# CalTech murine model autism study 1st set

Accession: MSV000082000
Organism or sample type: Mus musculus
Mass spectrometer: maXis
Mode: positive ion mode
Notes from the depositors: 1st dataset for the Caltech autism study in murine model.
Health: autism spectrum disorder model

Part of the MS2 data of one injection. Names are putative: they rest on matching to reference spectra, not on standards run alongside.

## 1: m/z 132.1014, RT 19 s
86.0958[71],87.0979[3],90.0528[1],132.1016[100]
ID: C6H14NO2+; most likely C6H13NO2 as [M+H]+. No structure assigned.
Annotated peaks: 86.0958 C5H12N+ loss of CH2O2; 132.1016 C6H14NO2+ precursor
Chance of each structure for C6H13NO2 [M+H]+: 2-(propylamino)propanoic acid, CCCNC(C)C(=O)O: 6%; Leucine, CC(C)CC(N)C(=O)O: 6%; not listed: 88%

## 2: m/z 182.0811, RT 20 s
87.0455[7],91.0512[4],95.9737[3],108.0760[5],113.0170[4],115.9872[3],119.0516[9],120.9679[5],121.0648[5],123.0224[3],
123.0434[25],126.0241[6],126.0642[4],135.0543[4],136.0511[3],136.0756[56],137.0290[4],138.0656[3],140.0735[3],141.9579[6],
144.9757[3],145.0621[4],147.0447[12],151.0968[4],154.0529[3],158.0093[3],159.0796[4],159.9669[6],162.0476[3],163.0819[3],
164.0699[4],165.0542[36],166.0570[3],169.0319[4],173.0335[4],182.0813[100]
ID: C9H12NO3+; most likely C9H11NO3 as [M+H]+. No structure assigned.
Annotated peaks: 121.0648 C8H9O+ loss of CH3NO2; 123.0434 C7H7O2+ loss of C2H5NO; 136.0756 C8H10NO+ loss of CH2O2; 164.0699 C9H10NO2+ loss of H2O; 165.0542 C9H9O3+ loss of NH3; 182.0813 C9H12NO3+ precursor
Chance of each structure for C9H11NO3 [M+H]+: Tyrosine, NC(Cc1ccc(O)cc1)C(=O)O: 40%; o-Tyrosine, NC(Cc1ccccc1O)C(=O)O: 5%; CC1Cc2ccoc2C1(N)C(=O)O: 4%; not listed: 51%

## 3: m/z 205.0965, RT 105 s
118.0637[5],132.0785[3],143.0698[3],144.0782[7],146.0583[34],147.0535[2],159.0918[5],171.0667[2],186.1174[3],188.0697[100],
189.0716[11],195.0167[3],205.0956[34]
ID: Level 2: Tryptophan | C11H12N2O2 | [M+H]+ | NC(Cc1c[nH]c2ccccc12)C(=O)O Ambiguous: O=C(O)CNCc1c[nH]c2ccccc12 fits too.
Annotated peaks: 118.0637 C8H8N+ loss of C3H5NO2; 159.0918 C10H11N2+ loss of CH2O2; 188.0697 C11H10NO2+ loss of NH3; 205.0956 C11H13N2O2+ precursor

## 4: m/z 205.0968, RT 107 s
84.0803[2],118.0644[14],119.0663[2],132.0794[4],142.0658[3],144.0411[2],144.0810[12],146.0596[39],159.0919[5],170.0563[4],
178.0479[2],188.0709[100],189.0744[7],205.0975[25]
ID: Tryptophan, C11H12N2O2, [M+H]+, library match (level 2). SMILES NC(Cc1c[nH]c2ccccc12)C(=O)O Could also be O=C(O)CNCc1c[nH]c2ccccc12.
Annotated peaks: 118.0644 C8H8N+ loss of C3H5NO2; 132.0794 C9H10N+ loss of C2H3NO2; 144.0810 C10H10N+ loss of CH3NO2; 146.0596 C9H8NO+ loss of C2H5NO; 159.0919 C10H11N2+ loss of CH2O2; 205.0975 C11H13N2O2+ precursor

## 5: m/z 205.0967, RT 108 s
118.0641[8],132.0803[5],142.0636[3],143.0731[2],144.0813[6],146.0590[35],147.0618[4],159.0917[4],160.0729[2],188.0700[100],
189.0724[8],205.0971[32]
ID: Level 2: Tryptophan | C11H12N2O2 | [M+H]+ | c1cccc2[nH]cc(CC(N)C(=O)O)c12 Could also be O=C(O)CNCc1c[nH]c2ccccc12.
Annotated peaks: 118.0641 C8H8N+ loss of C3H5NO2; 132.0803 C9H10N+ loss of C2H3NO2; 142.0636 C10H8N+ loss of CH5NO2; 146.0590 C9H8NO+ loss of C2H5NO; 159.0917 C10H11N2+ loss of CH2O2; 188.0700 C11H10NO2+ loss of NH3; 205.0971 C11H13N2O2+ precursor

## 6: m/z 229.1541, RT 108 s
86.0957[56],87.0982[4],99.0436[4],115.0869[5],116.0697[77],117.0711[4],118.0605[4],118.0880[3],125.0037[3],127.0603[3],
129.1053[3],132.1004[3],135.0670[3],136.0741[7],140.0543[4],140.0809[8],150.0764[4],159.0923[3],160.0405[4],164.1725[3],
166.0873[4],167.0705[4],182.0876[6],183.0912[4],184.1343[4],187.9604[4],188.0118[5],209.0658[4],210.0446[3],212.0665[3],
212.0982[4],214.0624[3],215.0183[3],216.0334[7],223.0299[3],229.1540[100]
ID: C11H21N2O3+; most likely C11H20N2O3 as [M+H]+. No structure assigned. Class: Carboxylic acids and derivatives.
Annotated peaks: 86.0957 C5H12N+ loss of C6H9NO3; 99.0436 C5H7O2+ loss of C6H14N2O; 115.0869 C5H11N2O+ loss of C6H10O2; 116.0697 C5H10NO2+ loss of C6H11NO; 136.0741 C8H10NO+ loss of C3H11NO2; 229.1540 C11H21N2O3+ precursor
Chance of each structure for C11H20N2O3 [M+H]+: H-Ile-Pro-OH, CCC(C)C(N)C(=O)N1CCCC1C(=O)O: 14%; Leucylproline, CC(C)CC(N)C(=O)N1CCCC1C(=O)O: 12%; not listed: 74%

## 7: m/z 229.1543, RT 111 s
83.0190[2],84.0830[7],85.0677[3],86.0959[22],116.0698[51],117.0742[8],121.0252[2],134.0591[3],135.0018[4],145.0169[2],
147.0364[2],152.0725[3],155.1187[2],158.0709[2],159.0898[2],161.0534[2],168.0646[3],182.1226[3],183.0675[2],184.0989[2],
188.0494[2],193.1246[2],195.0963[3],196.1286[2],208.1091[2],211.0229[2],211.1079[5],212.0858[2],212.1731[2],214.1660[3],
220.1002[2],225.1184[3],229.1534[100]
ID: C11H21N2O3+; most likely C11H20N2O3 as [M+H]+. No structure assigned.
Annotated peaks: 86.0959 C5H12N+ loss of C6H9NO3; 116.0698 C5H10NO2+ loss of C6H11NO; 134.0591 C8H8NO+ loss of C3H13NO2; 229.1534 C11H21N2O3+ precursor
Chance of each structure for C11H20N2O3 [M+H]+: H-Ile-Pro-OH, CCC(C)C(N)C(=O)N1CCCC1C(=O)O: 14%; Leucylproline, CC(C)CC(N)C(=O)N1CCCC1C(=O)O: 7%; not listed: 79%

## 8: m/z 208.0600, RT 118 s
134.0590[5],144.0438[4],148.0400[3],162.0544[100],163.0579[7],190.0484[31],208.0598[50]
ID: C10H10NO4+; most likely C10H9NO4 as [M+H]+. No structure assigned.
Annotated peaks: 134.0590 C8H8NO+ loss of C2H2O3; 144.0438 C9H6NO+ loss of CH2O2 + H2O; 162.0544 C9H8NO2+ loss of CH2O2; 190.0484 C10H8NO3+ loss of H2O; 208.0598 C10H10NO4+ precursor
Chance of each structure for C10H9NO4 [M+H]+: 2-(6-hydroxy-2-oxo-1,3-dihydroindol-3-yl)acetic acid, O=C(O)CC1C(=O)Nc2cc(O)ccc21: 8%; 2-(7-hydroxy-2-oxo-1,3-dihydroindol-3-yl)acetic acid, O=C(O)CC1C(=O)Nc2c(O)cccc21: 7%; 2-(5-hydroxy-2-oxo-1,3-dihydroindol-3-yl)acetic acid, O=C(O)CC1C(=O)Nc2ccc(O)cc21 (in silico): 5%; not listed: 80%

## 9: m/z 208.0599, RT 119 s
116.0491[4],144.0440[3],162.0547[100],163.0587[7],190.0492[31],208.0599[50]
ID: The ion is C10H10NO4+.
Annotated peaks: 116.0491 C8H6N+ loss of C2H4O4; 162.0547 C9H8NO2+ loss of CH2O2; 190.0492 C10H8NO3+ loss of H2O; 208.0599 C10H10NO4+ precursor

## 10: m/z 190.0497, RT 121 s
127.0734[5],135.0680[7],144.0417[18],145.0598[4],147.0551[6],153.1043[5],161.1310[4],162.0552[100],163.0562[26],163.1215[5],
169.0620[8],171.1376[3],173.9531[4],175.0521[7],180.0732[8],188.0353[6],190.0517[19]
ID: The ion is C10H8NO3+. Another ion of the same compound would help confirm this.
Annotated peaks: 162.0552 C9H8NO2+ loss of CO

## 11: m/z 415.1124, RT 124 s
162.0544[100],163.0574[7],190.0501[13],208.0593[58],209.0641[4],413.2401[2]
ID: The ion is C20H19N2O8+.
Annotated peaks: 162.0544 C9H8NO2+; 208.0593 C10H10NO4+

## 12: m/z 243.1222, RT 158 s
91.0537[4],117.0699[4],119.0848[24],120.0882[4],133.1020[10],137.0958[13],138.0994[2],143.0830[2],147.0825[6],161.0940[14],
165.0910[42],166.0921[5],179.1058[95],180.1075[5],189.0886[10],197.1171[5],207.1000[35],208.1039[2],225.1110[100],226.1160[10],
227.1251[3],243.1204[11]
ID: C12H19O5+; most likely C12H18O5 as [M+H]+. No structure assigned.
Annotated peaks: 117.0699 C9H9+ loss of C3H10O5; 119.0848 C9H11+ loss of C3H8O5; 137.0958 C9H13O+ loss of C3H6O4; 165.0910 C10H13O2+ loss of C2H6O3; 179.1058 C11H15O2+ loss of CH2O2 + H2O; 197.1171 C11H17O3+ loss of CH2O2; 207.1000 C12H15O3+ loss of 2 H2O; 225.1110 C12H17O4+ loss of H2O; 243.1204 C12H19O5+ precursor
Chance of each structure for C12H18O5 [M+H]+: O=C(O)CCC12CCCCC1(O)OC(=O)CC2: 10%; O=C(O)CCC1(CCC(=O)O)CCCCC1=O: 9%; O=C(O)CCCCC1C(=O)CCC1CC(=O)O (in silico): 7%; CC1CCC(CC(=O)O)C(CCC(=O)O)C1=O: 5%; 3-[3-(2-carboxyethyl)-2-oxocyclohexyl]propanoic acid, O=C(O)CCC1CCCC(CCC(=O)O)C1=O: 4%; not listed: 65%

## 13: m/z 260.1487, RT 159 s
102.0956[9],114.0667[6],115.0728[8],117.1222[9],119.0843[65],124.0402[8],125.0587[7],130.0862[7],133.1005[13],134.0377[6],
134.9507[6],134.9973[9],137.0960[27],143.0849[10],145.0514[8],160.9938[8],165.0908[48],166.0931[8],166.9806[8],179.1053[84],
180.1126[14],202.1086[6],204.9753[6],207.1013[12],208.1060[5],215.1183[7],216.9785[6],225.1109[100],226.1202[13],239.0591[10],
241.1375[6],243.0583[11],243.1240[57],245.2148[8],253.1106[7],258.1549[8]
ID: C12H22NO5+; most likely C12H18O5 as [M+NH4]+. No structure assigned.
Annotated peaks: 119.0843 C9H11+ loss of C3H11NO5; 125.0587 C7H9O2+ loss of C5H13NO3; 133.1005 C10H13+ loss of C2H9NO5; 137.0960 C9H13O+ loss of C3H9NO4; 143.0849 C11H11+ loss of CH11NO5; 165.0908 C10H13O2+ loss of C2H9NO3; 179.1053 C11H15O2+ loss of CH7NO3; 207.1013 C12H15O3+ loss of 2 H2O + NH3; 225.1109 C12H17O4+ loss of H2O + NH3

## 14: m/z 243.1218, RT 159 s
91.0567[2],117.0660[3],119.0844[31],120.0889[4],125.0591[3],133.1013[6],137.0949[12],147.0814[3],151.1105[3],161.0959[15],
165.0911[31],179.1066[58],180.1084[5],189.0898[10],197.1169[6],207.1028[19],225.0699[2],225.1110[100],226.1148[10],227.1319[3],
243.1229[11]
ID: C12H19O5+; most likely C12H18O5 as [M+H]+. No structure assigned.
Annotated peaks: 119.0844 C9H11+ loss of C3H8O5; 133.1013 C10H13+ loss of C2H6O5; 137.0949 C9H13O+ loss of C3H6O4; 161.0959 C11H13O+ loss of CH6O4; 165.0911 C10H13O2+ loss of C2H6O3; 179.1066 C11H15O2+ loss of CH2O2 + H2O; 189.0898 C12H13O2+ loss of 3 H2O; 197.1169 C11H17O3+ loss of CH2O2; 225.1110 C12H17O4+ loss of H2O; 243.1229 C12H19O5+ precursor
Chance of each structure for C12H18O5 [M+H]+: O=C(O)CCC12CCCCC1(O)OC(=O)CC2: 10%; O=C(O)CCC1(CCC(=O)O)CCCCC1=O: 9%; O=C(O)CCCCC1C(=O)CCC1CC(=O)O (in silico): 7%; CC1CCC(CC(=O)O)C(CCC(=O)O)C1=O: 5%; 3-[3-(2-carboxyethyl)-2-oxocyclohexyl]propanoic acid, O=C(O)CCC1CCCC(CCC(=O)O)C1=O: 4%; not listed: 65%

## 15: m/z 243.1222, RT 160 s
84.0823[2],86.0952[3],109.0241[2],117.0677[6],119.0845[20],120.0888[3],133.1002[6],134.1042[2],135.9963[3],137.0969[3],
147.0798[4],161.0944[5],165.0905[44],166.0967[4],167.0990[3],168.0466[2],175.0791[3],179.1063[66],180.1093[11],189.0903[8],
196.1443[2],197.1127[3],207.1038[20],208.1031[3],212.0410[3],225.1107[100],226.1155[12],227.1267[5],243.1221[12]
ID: C12H19O5+; most likely C12H18O5 as [M+H]+. No structure assigned.
Annotated peaks: 119.0845 C9H11+ loss of C3H8O5; 133.1002 C10H13+ loss of C2H6O5; 147.0798 C10H11O+ loss of C2H8O4; 165.0905 C10H13O2+ loss of C2H6O3; 179.1063 C11H15O2+ loss of CH2O2 + H2O; 189.0903 C12H13O2+ loss of 3 H2O; 225.1107 C12H17O4+ loss of H2O; 243.1221 C12H19O5+ precursor
Chance of each structure for C12H18O5 [M+H]+: O=C(O)CCC12CCCCC1(O)OC(=O)CC2: 10%; O=C(O)CCC1(CCC(=O)O)CCCCC1=O: 9%; O=C(O)CCCCC1C(=O)CCC1CC(=O)O (in silico): 7%; CC1CCC(CC(=O)O)C(CCC(=O)O)C1=O: 5%; 3-[3-(2-carboxyethyl)-2-oxocyclohexyl]propanoic acid, O=C(O)CCC1CCCC(CCC(=O)O)C1=O: 4%; not listed: 65%

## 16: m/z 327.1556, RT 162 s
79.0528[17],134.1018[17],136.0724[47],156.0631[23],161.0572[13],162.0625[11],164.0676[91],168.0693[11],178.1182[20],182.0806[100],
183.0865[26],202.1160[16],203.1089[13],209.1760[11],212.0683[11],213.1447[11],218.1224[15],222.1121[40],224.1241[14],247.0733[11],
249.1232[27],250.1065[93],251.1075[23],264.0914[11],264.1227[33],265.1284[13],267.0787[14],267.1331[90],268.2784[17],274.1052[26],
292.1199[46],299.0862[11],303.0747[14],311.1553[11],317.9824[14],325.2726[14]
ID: The ion is C15H23N2O6+.
Annotated peaks: 182.0806 C9H12NO3+ loss of C6H11NO3; 222.1121 C12H16NO3+ loss of C3H7NO3; 249.1232 C13H17N2O3+ loss of C2H6O3; 250.1065 C13H16NO4+ loss of C2H7NO2; 264.1227 C14H18NO4+ loss of CH5NO2; 267.1331 C13H19N2O4+ loss of C2H4O2

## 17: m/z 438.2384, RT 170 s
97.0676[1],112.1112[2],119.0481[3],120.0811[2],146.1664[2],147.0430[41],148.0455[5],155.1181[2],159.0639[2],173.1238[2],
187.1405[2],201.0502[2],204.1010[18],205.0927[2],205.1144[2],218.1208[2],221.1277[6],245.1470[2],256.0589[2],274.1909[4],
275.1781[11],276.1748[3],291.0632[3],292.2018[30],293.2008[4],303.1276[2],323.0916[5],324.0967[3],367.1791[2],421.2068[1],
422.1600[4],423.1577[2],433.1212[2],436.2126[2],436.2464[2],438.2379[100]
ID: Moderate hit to Dicoumaroyl Spermidine, O=C(C=Cc1ccc(O)cc1)NCCCCNCCCNC(=O)C=Cc1ccc(O)cc1; C25H31N3O4 as [M+H]+. The formula is firmer than the structure.
Annotated peaks: 119.0481 C8H7O+; 147.0430 C9H7O2+; 204.1010 C12H14NO2+; 221.1277 C12H17N2O2+; 274.1909 C16H24N3O+ loss of C9H8O3; 275.1781 C21H23+ loss of C4H9N3O4; 292.2018 C18H28O3+•; 293.2008 C20H25N2+ loss of C5H7NO4; 438.2379 C25H32N3O4+ precursor

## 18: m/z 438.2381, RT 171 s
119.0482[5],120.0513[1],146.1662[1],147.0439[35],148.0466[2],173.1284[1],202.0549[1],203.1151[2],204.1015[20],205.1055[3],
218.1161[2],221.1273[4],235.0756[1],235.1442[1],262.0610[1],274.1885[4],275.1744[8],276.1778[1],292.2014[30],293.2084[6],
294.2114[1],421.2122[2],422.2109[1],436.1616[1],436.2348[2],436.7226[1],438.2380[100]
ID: C25H31N3O4, [M+H]+: Dicoumaroyl Spermidine or an isomer (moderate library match). c1cc(O)ccc1C=CC(=O)NCCCNCCCCNC(=O)C=Cc1ccc(O)cc1.
Annotated peaks: 119.0482 C8H7O+; 147.0439 C9H7O2+; 204.1015 C12H14NO2+; 221.1273 C12H17N2O2+; 275.1744 C16H23N2O2+ loss of C9H9NO2; 292.2014 C16H26N3O2+ loss of C9H6O2; 438.2380 C25H32N3O4+ precursor
